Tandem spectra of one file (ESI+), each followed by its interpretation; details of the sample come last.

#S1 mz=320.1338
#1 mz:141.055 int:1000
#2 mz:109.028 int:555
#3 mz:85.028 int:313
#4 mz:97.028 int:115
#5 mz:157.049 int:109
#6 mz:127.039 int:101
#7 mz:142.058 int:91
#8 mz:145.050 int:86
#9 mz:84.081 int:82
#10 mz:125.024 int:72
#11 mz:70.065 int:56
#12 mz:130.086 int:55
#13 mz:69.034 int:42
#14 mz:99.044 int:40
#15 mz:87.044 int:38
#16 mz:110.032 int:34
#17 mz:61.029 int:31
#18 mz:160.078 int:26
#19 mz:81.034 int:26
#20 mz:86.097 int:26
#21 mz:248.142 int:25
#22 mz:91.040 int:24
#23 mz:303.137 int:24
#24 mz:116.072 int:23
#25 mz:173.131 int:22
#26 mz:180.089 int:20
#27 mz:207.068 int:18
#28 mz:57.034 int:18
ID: C13H22NO8+; most likely C13H18O8 as [M+NH4]+. No structure assigned. Likely class: Organooxygen compounds. Confidence 0.98. Elutes at 27 s.
Assigned peaks: 69.034 = C4H5O+ | 85.028 = C4H5O2+ | 97.028 = C5H5O2+ | 99.044 = C5H7O2+ | 109.028 = C6H5O2+ | 125.024 = C6H5O3+ | 127.039 = C6H7O3+ | 141.055 = C7H9O3+ | 145.050 = C6H9O4+ | 157.049 = C7H9O4+
Possible structures for C13H18O8 [M+NH4]+ (probability): 0.26 Methoxybenzenediol + O-Hex, COc1cc(O)ccc1OC1OC(CO)C(O)C(O)C1O | 0.13 COc1cc(O)cc(OC2OC(CO)C(O)C(O)C2O)c1 | 0.12 Tachioside, COc1cc(OC2OC(CO)C(O)C(O)C2O)ccc1O | 0.07 COc1ccc(O)c(OC2OC(CO)C(O)C(O)C2O)c1 | 0.06 COc1c(O)cccc1OC1OC(CO)C(O)C(O)C1O | 0.36 other

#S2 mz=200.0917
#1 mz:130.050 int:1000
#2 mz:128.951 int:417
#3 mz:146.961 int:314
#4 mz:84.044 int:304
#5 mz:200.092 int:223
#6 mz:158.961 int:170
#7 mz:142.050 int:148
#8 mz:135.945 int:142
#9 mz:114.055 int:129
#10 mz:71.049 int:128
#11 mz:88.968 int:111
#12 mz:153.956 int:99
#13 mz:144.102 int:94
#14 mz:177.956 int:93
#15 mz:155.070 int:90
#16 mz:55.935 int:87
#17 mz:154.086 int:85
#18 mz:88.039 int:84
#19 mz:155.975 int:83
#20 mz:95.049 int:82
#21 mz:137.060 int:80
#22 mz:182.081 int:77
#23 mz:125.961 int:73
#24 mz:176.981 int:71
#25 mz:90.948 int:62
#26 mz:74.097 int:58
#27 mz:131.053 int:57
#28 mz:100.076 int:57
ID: Ion formula C9H14NO4+; adduct and structure open. Likely class: Carboxylic acids and derivatives. Confidence 0.99. Elutes at 28 s.
Assigned peaks: 71.049 = C4H7O+ | 84.044 = C4H6NO+ | 88.039 = C3H6NO2+ | 95.049 = C6H7O+ | 100.076 = C5H10NO+ | 114.055 = C5H8NO2+ loss of C4H6O2 | 130.050 = C5H8NO3+ loss of C4H6O | 137.060 = C8H9O2+ loss of CH5NO2 | 142.050 = C6H8NO3+ loss of C3H6O | 144.102 = C7H14NO2+ loss of C2O2 | 154.086 = C8H12NO2+ loss of CH2O2 | 155.070 = C8H11O3+ loss of CH3NO | 182.081 = C9H12NO3+ loss of H2O | 200.092 = C9H14NO4+ precursor
Possible structures for C9H13NO4 [M+H]+ (probability): 0.24 5-oxo-1-(3-oxobutyl)pyrrolidine-2-carboxylic acid, CC(=O)CCN1C(=O)CCC1C(=O)O | 0.04 1-butanoyl-5-oxopyrrolidine-2-carboxylic acid, CCCC(=O)N1C(=O)CCC1C(=O)O | 0.03 O=C1CCC(C(=O)OCC=CCO)N1 (in silico) | 0.69 other

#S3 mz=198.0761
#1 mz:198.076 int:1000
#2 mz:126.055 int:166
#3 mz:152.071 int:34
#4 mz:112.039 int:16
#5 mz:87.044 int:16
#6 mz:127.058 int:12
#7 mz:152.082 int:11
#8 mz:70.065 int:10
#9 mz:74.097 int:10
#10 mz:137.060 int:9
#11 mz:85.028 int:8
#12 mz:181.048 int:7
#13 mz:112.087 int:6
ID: Ion formula C9H12NO4+; adduct and structure open. Confidence 1.00. Elutes at 22 s.
Assigned peaks: 70.065 = C4H8N+ | 85.028 = C4H5O2+ | 87.044 = C4H7O2+ | 112.039 = C5H6NO2+ loss of C4H6O2 | 126.055 = C6H8NO2+ loss of C3H4O2 | 137.060 = C8H9O2+ loss of CH3NO2 | 152.071 = C8H10NO2+ loss of CH2O2 | 181.048 = C9H9O4+ loss of NH3 | 198.076 = C9H12NO4+ precursor

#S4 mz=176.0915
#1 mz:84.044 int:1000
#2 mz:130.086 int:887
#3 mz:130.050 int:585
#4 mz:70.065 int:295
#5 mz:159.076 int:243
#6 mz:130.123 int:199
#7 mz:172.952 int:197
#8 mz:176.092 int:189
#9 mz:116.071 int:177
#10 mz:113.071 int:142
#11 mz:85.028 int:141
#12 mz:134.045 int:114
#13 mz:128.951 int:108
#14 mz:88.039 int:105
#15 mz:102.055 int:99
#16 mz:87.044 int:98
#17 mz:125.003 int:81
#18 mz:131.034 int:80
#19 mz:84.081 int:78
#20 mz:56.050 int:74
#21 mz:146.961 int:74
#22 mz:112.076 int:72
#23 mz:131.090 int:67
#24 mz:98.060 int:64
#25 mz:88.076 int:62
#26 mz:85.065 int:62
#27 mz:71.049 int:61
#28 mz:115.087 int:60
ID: C7H14NO4+; most likely C7H13NO4 as [M+H]+. No structure assigned. Likely class: Carboxylic acids and derivatives. Confidence 0.91. Elutes at 22 s.
Assigned peaks: 56.050 = C3H6N+ | 70.065 = C4H8N+ | 71.049 = C4H7O+ | 84.044 = C4H6NO+ loss of C3H8O3 | 84.081 = C5H10N+ loss of C2H4O4 | 85.028 = C4H5O2+ loss of C3H9NO2 | 85.065 = C5H9O+ loss of C2H5NO3 | 87.044 = C4H7O2+ loss of C3H7NO2 | 88.039 = C3H6NO2+ loss of C4H8O2 | 88.076 = C4H10NO+ loss of C3H4O3 | 98.060 = C5H8NO+ loss of C2H6O3 | 102.055 = C4H8NO2+ loss of C3H6O2 | 112.076 = C6H10NO+ loss of CH2O2 + H2O | 116.071 = C5H10NO2+ loss of C2H4O2 | 130.050 = C5H8NO3+ loss of C2H6O | 130.086 = C6H12NO2+ loss of CH2O2 | 131.034 = C5H7O4+ loss of C2H7N | 134.045 = C4H8NO4+ loss of C3H6 | 176.092 = C7H14NO4+ precursor

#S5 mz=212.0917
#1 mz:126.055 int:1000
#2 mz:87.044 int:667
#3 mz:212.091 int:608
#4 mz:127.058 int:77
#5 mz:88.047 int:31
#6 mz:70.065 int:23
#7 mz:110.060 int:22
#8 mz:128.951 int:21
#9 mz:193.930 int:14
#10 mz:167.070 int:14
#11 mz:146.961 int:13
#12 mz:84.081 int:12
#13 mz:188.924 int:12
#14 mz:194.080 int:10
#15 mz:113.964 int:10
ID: C10H14NO4+; most likely C10H13NO4 as [M+H]+. No structure assigned. Confidence 0.90. Elutes at 22 s.
Assigned peaks: 87.044 = C4H7O2+ | 126.055 = C6H8NO2+ loss of C4H6O2 | 212.091 = C10H14NO4+ precursor
Possible structures for C10H13NO4 [M+H]+ (probability): 0.12 4-(3-hydroxy-2-methyl-4-oxo-1-pyridinyl)butanoic acid, Cc1c(O)c(=O)ccn1CCCC(=O)O | 0.04 4-[5-hydroxy-2-(hydroxymethyl)pyridin-1-ium-1-yl]butanoate, O=C([O-])CCC[n+]1cc(O)ccc1CO | 0.84 other

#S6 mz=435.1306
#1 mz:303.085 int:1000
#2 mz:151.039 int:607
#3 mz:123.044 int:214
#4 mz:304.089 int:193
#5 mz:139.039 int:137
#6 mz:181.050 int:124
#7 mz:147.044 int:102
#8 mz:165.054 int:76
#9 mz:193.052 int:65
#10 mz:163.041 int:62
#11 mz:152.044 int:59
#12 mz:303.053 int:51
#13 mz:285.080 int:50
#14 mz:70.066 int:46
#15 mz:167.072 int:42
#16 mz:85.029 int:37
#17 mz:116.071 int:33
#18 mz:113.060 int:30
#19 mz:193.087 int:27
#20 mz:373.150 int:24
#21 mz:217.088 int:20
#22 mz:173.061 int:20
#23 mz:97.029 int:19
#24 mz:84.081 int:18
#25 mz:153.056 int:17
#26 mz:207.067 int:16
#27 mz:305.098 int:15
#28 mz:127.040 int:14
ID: Level 3: related to the [M+H]+ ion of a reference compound, OCC1OC(Oc2cc(O)c3c(c2)OC(c2ccc(O)c(O)c2)C(O)C3)C(O)C1O, with +C (+12.0000 Da). Formula C21H22O10, [M+H]+. The scaffold is a hypothesis. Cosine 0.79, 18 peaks. Elutes at 32 s.
Assigned peaks: 97.029 = C5H5O2+ | 123.044 = C7H7O2+ | 127.040 = C6H7O3+ | 139.039 = C7H7O3+ | 147.044 = C9H7O2+ | 151.039 = C8H7O3+ | 153.056 = C8H9O3+ | 165.054 = C9H9O3+ | 173.061 = C11H9O2+ | 181.050 = C9H9O4+ | 285.080 = C9H17O10+ | 303.085 = C16H15O6+

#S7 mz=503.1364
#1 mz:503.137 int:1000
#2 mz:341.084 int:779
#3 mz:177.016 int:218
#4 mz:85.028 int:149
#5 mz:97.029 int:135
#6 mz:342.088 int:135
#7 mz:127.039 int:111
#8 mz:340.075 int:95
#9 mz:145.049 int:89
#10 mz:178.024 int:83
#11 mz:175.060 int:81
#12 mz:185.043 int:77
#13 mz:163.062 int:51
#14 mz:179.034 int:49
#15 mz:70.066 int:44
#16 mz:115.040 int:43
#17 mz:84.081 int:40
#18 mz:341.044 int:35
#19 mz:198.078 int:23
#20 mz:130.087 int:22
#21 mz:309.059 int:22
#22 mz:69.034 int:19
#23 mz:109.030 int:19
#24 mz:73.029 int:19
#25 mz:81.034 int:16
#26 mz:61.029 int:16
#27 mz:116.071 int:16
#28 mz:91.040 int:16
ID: C19H28NaO14+; most likely C19H28O14 as [M+Na]+. No structure assigned. Likely class: Organooxygen compounds. Confidence 0.94. Elutes at 23 s.
Assigned peaks: 85.028 = C4H5O2+ | 97.029 = C5H5O2+ | 115.040 = C5H7O3+ | 127.039 = C6H7O3+ | 145.049 = C6H9O4+ | 175.060 = C7H11O5+ | 177.016 = C7H6NaO4+ | 179.034 = C9H7O4+ | 185.043 = C6H10NaO5+ | 341.084 = C13H18NaO9+ | 503.137 = C19H28NaO14+ precursor
Possible structures for C19H28O14 [M+Na]+ (probability): 0.11 COc1cc(O)cc(OC2OC(CO)C(O)C(O)C2O)c1OC1OC(CO)C(O)C(O)C1O (in silico) | 0.04 COc1c(OC2OC(CO)C(O)C(O)C2O)ccc(OC2OC(CO)C(O)C(O)C2O)c1O (in silico) | 0.04 COc1cc(OC2OC(CO)C(O)C(O)C2O)cc(O)c1OC1OC(CO)C(O)C(O)C1O (in silico) | 0.81 other

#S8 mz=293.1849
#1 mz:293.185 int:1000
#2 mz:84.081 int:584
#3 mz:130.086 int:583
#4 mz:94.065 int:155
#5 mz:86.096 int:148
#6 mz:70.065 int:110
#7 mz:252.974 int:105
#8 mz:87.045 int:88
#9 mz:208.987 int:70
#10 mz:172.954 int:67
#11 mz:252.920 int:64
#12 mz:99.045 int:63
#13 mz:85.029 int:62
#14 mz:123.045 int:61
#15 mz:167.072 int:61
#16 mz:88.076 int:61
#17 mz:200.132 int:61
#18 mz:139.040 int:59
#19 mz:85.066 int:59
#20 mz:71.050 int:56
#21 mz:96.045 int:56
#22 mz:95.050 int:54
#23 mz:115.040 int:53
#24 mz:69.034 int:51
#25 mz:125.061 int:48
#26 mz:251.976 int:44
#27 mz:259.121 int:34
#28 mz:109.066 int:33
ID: Ion formula C16H25N2O3+; adduct and structure open. Likely class: Carboxylic acids and derivatives. Confidence 0.99. Elutes at 35 s.
Assigned peaks: 69.034 = C4H5O+ | 70.065 = C4H8N+ | 71.050 = C4H7O+ | 84.081 = C5H10N+ | 85.029 = C4H5O2+ | 85.066 = C5H9O+ | 86.096 = C5H12N+ | 87.045 = C4H7O2+ | 88.076 = C4H10NO+ | 94.065 = C6H8N+ | 95.050 = C6H7O+ | 96.045 = C5H6NO+ | 99.045 = C5H7O2+ | 109.066 = C7H9O+ | 115.040 = C5H7O3+ | 123.045 = C7H7O2+ | 125.061 = C7H9O2+ | 130.086 = C6H12NO2+ | 293.185 = C16H25N2O3+ precursor

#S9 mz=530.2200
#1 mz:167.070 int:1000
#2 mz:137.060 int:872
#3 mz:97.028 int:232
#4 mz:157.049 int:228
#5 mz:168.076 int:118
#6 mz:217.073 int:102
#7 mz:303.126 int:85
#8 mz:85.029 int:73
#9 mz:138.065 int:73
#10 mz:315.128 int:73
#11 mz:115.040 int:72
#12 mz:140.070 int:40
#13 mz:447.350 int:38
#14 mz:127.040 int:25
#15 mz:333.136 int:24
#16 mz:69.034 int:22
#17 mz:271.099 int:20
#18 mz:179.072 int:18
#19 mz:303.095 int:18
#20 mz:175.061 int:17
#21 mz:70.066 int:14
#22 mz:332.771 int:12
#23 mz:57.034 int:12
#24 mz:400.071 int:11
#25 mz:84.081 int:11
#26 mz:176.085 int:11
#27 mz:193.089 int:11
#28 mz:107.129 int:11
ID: C24H36NO12+; most likely C24H32O12 as [M+NH4]+. No structure assigned. Confidence 0.96. Elutes at 38 s.
Assigned peaks: 85.029 = C4H5O2+ | 97.028 = C5H5O2+ | 115.040 = C5H7O3+ | 137.060 = C8H9O2+ | 157.049 = C7H9O4+ | 167.070 = C9H11O3+ | 303.126 = C10H23O10+ | 315.128 = C11H23O10+

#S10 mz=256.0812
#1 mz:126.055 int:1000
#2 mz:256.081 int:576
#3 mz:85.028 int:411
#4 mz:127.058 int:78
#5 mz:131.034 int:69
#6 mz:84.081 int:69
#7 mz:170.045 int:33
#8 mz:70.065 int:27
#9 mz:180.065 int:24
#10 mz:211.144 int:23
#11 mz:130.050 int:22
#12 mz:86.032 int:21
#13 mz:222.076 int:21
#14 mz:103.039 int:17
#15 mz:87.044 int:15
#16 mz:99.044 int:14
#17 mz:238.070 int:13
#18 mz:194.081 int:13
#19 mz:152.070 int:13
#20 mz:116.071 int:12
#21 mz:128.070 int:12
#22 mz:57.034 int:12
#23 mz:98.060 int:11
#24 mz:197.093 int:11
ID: Ion formula C11H14NO6+; adduct and structure open. Likely class: Carboxylic acids and derivatives. Confidence 0.99. Elutes at 22 s.
Assigned peaks: 84.081 = C5H10N+ | 85.028 = C4H5O2+ | 126.055 = C6H8NO2+ | 131.034 = C5H7O4+ | 256.081 = C11H14NO6+ precursor
Possible structures for C11H13NO6 [M+H]+ (probability): 0.36 Diroximel, COC(=O)C=CC(=O)OCCN1C(=O)CCC1=O | 0.20 2-(3-hydroxy-2-methyl-4-oxo-1-pyridinyl)pentanedioic acid, Cc1c(O)c(=O)ccn1C(CCC(=O)O)C(=O)O | 0.44 other

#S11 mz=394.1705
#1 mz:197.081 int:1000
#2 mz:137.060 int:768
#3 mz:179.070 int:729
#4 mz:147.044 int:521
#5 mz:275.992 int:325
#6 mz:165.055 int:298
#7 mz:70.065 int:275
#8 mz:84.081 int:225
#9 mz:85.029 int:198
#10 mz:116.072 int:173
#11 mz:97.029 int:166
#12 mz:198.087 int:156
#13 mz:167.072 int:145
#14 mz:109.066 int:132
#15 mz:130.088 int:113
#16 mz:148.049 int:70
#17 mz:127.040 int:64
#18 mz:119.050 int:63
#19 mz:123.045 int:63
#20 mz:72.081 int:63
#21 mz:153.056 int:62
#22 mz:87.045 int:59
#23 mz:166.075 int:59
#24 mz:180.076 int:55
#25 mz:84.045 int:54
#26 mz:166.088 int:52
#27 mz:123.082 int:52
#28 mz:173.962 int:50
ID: Ion formula C16H28NO10+; adduct and structure open. Confidence 1.00. Elutes at 25 s.
Assigned peaks: 85.029 = C4H5O2+ | 87.045 = C4H7O2+ | 97.029 = C5H5O2+ | 109.066 = C7H9O+ | 119.050 = C8H7O+ | 123.045 = C7H7O2+ | 123.082 = C8H11O+ | 127.040 = C6H7O3+ | 137.060 = C8H9O2+ | 147.044 = C9H7O2+ | 153.056 = C8H9O3+ | 165.055 = C9H9O3+ | 166.088 = C9H12NO2+ | 179.070 = C10H11O3+ | 197.081 = C10H13O4+

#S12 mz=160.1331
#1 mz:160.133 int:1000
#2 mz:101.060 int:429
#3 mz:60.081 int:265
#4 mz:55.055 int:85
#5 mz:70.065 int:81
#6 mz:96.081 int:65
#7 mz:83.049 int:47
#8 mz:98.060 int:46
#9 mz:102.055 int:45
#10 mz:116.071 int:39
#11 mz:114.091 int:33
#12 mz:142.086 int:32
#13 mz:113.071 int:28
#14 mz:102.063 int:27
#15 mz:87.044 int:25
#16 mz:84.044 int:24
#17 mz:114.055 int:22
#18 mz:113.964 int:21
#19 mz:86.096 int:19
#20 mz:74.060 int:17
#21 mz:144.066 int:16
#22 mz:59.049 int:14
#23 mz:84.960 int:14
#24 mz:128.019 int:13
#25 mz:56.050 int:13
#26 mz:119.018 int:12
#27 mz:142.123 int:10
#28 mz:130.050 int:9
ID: Ion formula C8H18NO2+; adduct and structure open. Confidence 1.00. Elutes at 17 s.
Assigned peaks: 55.055 = C4H7+ | 60.081 = C3H10N+ | 70.065 = C4H8N+ loss of C4H10O2 | 74.060 = C3H8NO+ loss of C5H10O | 83.049 = C5H7O+ loss of C3H11NO | 84.044 = C4H6NO+ loss of C4H12O | 86.096 = C5H12N+ loss of C3H6O2 | 87.044 = C4H7O2+ loss of C4H11N | 96.081 = C6H10N+ loss of C2H8O2 | 98.060 = C5H8NO+ loss of C3H10O | 101.060 = C5H9O2+ loss of C3H9N | 102.055 = C4H8NO2+ loss of C4H10 | 114.091 = C6H12NO+ loss of C2H6O | 116.071 = C5H10NO2+ loss of C3H8 | 160.133 = C8H18NO2+ precursor

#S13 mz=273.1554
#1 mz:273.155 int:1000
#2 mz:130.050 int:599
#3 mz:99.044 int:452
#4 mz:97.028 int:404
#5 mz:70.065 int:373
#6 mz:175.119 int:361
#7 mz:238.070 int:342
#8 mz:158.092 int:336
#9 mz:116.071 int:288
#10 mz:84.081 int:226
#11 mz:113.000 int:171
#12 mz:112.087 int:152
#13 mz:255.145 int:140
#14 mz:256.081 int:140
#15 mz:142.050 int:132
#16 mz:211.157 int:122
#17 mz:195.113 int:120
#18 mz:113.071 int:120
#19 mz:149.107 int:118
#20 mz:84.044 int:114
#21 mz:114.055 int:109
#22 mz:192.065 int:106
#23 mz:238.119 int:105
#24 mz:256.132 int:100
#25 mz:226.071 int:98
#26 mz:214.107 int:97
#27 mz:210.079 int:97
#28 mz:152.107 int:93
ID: C11H21N4O4+; most likely C11H20N4O4 as [M+H]+. No structure assigned. Likely class: Carboxylic acids and derivatives. Confidence 0.97. Elutes at 21 s.
Assigned peaks: 70.065 = C4H8N+ | 84.044 = C4H6NO+ | 84.081 = C5H10N+ | 97.028 = C5H5O2+ | 99.044 = C5H7O2+ | 112.087 = C5H10N3+ | 113.071 = C5H9N2O+ | 114.055 = C5H8NO2+ | 116.071 = C5H10NO2+ | 130.050 = C5H8NO3+ | 142.050 = C6H8NO3+ | 149.107 = C9H13N2+ | 152.107 = C9H14NO+ | 158.092 = C6H12N3O2+ | 175.119 = C6H15N4O2+ loss of C5H6O2 | 195.113 = C10H15N2O2+ loss of CH6N2O2 | 211.157 = C10H19N4O+ loss of CH2O3 | 214.107 = C10H16NO4+ loss of CH5N3 | 238.119 = C11H16N3O3+ loss of H2O + NH3 | 255.145 = C11H19N4O3+ loss of H2O | 273.155 = C11H21N4O4+ precursor

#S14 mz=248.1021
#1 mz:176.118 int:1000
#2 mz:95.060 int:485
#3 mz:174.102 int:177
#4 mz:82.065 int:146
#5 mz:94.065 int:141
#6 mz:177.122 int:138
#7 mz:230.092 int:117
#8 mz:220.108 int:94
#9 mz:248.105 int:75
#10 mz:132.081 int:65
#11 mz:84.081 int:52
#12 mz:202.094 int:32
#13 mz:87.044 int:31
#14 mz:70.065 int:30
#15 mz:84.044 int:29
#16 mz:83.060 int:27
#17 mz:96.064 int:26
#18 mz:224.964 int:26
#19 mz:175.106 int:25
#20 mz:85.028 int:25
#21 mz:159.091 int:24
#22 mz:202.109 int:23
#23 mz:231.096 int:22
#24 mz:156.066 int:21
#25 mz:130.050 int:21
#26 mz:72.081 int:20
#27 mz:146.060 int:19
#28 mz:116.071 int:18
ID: Ion formula C12H14N3O3+; adduct and structure open. Likely class: Carboxylic acids and derivatives. Confidence 0.98. Elutes at 23 s.
Assigned peaks: 82.065 = C5H8N+ | 84.081 = C5H10N+ | 94.065 = C6H8N+ | 95.060 = C5H7N2+ | 132.081 = C9H10N+ | 174.102 = C10H12N3+ loss of C2H2O3 | 176.118 = C10H14N3+ loss of C2O3 | 220.108 = C11H14N3O2+ loss of CO | 230.092 = C12H12N3O2+ loss of H2O | 248.105 = C12H14N3O3+ precursor

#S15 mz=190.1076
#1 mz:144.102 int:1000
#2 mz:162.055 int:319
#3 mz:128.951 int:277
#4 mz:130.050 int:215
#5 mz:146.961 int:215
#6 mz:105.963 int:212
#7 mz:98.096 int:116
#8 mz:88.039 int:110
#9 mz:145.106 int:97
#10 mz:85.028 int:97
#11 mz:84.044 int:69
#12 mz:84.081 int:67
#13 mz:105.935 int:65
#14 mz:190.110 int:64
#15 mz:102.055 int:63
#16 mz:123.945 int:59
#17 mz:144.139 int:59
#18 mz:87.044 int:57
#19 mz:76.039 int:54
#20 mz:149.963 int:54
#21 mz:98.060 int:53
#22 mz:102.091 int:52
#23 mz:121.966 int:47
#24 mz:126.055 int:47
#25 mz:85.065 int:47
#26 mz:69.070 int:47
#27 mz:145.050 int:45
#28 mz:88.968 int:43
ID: Ion formula C8H16NO4+; adduct and structure open. Likely class: Carboxylic acids and derivatives. Confidence 0.96. Elutes at 24 s.
Assigned peaks: 69.070 = C5H9+ | 76.039 = C2H6NO2+ | 84.044 = C4H6NO+ | 84.081 = C5H10N+ | 85.028 = C4H5O2+ | 85.065 = C5H9O+ | 87.044 = C4H7O2+ | 88.039 = C3H6NO2+ | 98.060 = C5H8NO+ loss of C3H8O3 | 98.096 = C6H12N+ loss of C2H4O4 | 102.055 = C4H8NO2+ loss of C4H8O2 | 102.091 = C5H12NO+ loss of C3H4O3 | 126.055 = C6H8NO2+ loss of C2H8O2 | 130.050 = C5H8NO3+ loss of C3H8O | 144.102 = C7H14NO2+ loss of CH2O2 | 145.050 = C6H9O4+ loss of C2H7N

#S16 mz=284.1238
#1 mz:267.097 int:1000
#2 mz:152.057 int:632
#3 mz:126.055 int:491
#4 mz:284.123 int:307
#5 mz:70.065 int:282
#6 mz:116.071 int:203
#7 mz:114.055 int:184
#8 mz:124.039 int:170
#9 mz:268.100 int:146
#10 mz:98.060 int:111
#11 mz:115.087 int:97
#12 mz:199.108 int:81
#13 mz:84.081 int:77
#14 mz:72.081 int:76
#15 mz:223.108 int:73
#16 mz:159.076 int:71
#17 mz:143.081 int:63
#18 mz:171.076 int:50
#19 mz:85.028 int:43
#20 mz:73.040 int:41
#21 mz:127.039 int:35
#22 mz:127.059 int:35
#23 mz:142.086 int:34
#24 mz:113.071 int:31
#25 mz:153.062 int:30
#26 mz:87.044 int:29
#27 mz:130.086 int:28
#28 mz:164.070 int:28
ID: Level 4: C12H17N3O5 | [M+H]+. Elutes at 21 s.
Assigned peaks: 70.065 = C4H8N+ | 72.081 = C4H10N+ | 73.040 = C2H5N2O+ | 84.081 = C5H10N+ | 85.028 = C4H5O2+ | 98.060 = C5H8NO+ | 114.055 = C5H8NO2+ | 115.087 = C5H11N2O+ | 116.071 = C5H10NO2+ | 124.039 = C6H6NO2+ | 126.055 = C6H8NO2+ | 143.081 = C6H11N2O2+ | 152.057 = C4H10NO5+ | 159.076 = C6H11N2O3+ | 171.076 = C7H11N2O3+ | 199.108 = C9H15N2O3+ loss of C3H3NO2 | 223.108 = C11H15N2O3+ loss of CH3NO2 | 267.097 = C12H15N2O5+ loss of NH3 | 284.123 = C12H18N3O5+ precursor

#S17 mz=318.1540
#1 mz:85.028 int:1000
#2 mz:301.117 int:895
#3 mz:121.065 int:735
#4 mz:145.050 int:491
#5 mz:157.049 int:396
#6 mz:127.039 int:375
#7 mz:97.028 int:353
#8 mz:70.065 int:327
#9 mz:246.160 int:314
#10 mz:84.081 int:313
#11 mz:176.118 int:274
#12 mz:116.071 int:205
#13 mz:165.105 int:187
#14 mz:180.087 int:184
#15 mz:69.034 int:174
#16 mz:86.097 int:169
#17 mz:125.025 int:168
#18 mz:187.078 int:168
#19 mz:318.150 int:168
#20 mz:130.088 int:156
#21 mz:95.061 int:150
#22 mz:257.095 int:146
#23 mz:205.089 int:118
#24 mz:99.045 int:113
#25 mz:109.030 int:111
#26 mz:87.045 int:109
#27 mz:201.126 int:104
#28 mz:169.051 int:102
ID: Ion formula C14H24NO7+; adduct and structure open. Confidence 1.00. Elutes at 32 s.
Assigned peaks: 69.034 = C4H5O+ | 85.028 = C4H5O2+ | 87.045 = C4H7O2+ | 97.028 = C5H5O2+ | 99.045 = C5H7O2+ | 109.030 = C6H5O2+ | 121.065 = C8H9O+ | 127.039 = C6H7O3+ | 145.050 = C6H9O4+ | 157.049 = C7H9O4+ | 180.087 = C6H14NO5+

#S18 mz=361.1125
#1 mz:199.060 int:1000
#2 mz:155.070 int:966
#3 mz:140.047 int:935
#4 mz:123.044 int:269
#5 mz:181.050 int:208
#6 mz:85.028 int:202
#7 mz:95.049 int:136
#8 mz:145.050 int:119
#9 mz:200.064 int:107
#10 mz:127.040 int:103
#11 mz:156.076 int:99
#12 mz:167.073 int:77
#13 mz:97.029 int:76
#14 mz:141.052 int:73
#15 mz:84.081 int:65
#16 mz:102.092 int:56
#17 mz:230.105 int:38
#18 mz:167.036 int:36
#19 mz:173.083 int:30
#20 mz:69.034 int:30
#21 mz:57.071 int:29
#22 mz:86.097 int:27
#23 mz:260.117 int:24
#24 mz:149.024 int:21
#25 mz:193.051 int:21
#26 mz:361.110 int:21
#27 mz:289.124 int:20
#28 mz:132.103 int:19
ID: Best ion formula, uncertain: C15H21O10+. Confidence 0.74. Elutes at 42 s.
Assigned peaks: 85.028 = C4H5O2+ | 95.049 = C6H7O+ | 97.029 = C5H5O2+ | 123.044 = C7H7O2+ | 145.050 = C6H9O4+ | 155.070 = C8H11O3+ | 181.050 = C9H9O4+ | 199.060 = C9H11O5+ | 361.110 = C15H21O10+ precursor

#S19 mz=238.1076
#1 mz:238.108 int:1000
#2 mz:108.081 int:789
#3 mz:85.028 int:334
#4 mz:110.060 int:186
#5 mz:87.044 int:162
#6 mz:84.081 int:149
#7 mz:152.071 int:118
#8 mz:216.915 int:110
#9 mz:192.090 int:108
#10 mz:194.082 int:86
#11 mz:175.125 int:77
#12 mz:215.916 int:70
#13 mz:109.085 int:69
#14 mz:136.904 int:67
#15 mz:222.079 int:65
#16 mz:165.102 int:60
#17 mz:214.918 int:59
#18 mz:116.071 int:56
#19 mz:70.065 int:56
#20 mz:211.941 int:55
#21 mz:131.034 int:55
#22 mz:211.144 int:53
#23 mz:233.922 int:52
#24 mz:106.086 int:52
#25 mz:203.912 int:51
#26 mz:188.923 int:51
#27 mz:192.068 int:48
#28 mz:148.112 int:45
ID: Ion formula C12H16NO4+; adduct and structure open. Confidence 0.95. Elutes at 24 s.
Assigned peaks: 70.065 = C4H8N+ | 84.081 = C5H10N+ | 85.028 = C4H5O2+ | 87.044 = C4H7O2+ | 106.086 = C4H12NO2+ | 108.081 = C7H10N+ | 110.060 = C6H8NO+ | 116.071 = C5H10NO2+ | 131.034 = C5H7O4+ | 148.112 = C10H14N+ loss of C2H2O4 | 152.071 = C8H10NO2+ loss of C4H6O2 | 194.082 = C10H12NO3+ loss of C2H4O | 238.108 = C12H16NO4+ precursor

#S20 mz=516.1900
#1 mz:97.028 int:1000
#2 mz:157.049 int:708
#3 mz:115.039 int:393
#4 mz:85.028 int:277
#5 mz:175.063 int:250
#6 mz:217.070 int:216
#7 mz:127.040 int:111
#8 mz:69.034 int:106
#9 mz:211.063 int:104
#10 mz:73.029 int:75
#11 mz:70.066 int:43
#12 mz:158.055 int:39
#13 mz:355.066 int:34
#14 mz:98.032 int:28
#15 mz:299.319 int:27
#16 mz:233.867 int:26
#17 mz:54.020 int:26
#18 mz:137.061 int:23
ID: Ion formula C19H34NO15+; adduct and structure open. Confidence 0.99. Elutes at 36 s.
Assigned peaks: 69.034 = C4H5O+ | 73.029 = C3H5O2+ | 85.028 = C4H5O2+ | 97.028 = C5H5O2+ | 115.039 = C5H7O3+ | 127.040 = C6H7O3+ | 157.049 = C7H9O4+ | 217.070 = C9H13O6+

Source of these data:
Organism: Homo sapiens
MS platform: Q Exactive
Study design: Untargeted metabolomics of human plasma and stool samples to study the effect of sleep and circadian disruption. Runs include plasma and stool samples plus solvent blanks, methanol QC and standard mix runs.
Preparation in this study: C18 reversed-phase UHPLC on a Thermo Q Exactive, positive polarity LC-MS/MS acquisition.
Material: feces
Method: C18 RP-UHPLC, positive mode, Q Exactive
Study: ONR HumanStudy
Tags: Sleep
